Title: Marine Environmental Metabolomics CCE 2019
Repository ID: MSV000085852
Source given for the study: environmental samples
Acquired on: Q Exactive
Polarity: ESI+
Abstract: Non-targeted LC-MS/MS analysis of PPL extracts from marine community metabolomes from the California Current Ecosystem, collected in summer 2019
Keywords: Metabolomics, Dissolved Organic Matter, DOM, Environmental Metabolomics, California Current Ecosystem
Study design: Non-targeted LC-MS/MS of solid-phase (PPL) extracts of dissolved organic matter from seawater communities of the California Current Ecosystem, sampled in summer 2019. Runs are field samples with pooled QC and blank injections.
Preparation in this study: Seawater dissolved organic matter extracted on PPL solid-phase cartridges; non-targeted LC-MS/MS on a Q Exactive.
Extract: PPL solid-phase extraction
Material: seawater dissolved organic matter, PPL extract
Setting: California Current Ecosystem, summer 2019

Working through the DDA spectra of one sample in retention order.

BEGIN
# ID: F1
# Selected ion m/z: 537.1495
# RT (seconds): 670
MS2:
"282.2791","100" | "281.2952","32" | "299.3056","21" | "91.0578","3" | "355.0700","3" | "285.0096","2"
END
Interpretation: Unassigned.

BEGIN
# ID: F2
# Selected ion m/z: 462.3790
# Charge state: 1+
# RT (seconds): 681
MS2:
"141.0911","100" = C8H13O2+ | "89.0605","22" | "363.3122","15" = C20H43O5+ | "305.2688","12" = C17H37O4+ | "95.0863","12" = C7H11+ | "133.0860","10" | "151.0971","10" = C6H15O4+ | "195.1229","10" = C8H19O5+ | "365.3187","7" | "158.1176","5" = C8H16NO2+ |
"419.9460","4" | "85.1021","4" = C6H13+ | "225.1675","4"
END
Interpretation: Level 4: C25H52NO6+.

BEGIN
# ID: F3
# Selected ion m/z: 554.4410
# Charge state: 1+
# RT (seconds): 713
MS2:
"221.1173","100" = C13H17O3+ | "85.0290","73" = C4H5O2+ | "321.2061","31" | "175.1118","17" = C12H15O+ | "277.1799","15" = C17H25O3+ | "203.1071","9" = C13H15O2+ | "383.2441","7" = C21H35O6+ | "89.0603","5" | "161.0964","4" | "265.1438","3" |
"537.4135","2" | "85.1017","2" | "261.2430","2"
END
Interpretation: Likely formula C32H56O6 ([M+NH4]+, ion C32H60NO6+).

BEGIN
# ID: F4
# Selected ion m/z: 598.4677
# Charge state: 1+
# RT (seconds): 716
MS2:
"221.1173","100" = C13H17O3+ | "85.0290","81" = C4H5O2+ | "321.2061","68" = C19H29O4+ | "175.1118","20" = C12H15O+ | "277.1800","12" = C17H25O3+ | "203.1068","9" = C13H15O2+ | "151.0967","8" = C6H15O4+ | "305.2691","8" = C17H37O4+ | "89.0602","7" | "427.2685","6" |
"161.0966","4" = C11H13O+ | "581.4413","4" = C34H61O7+ | "265.1431","4" | "85.1019","4" | "133.0864","3" | "137.0962","2" | "209.0810","2" | "99.0446","2"
END
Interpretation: Likely formula C34H60O7 ([M+NH4]+, ion C34H64NO7+).
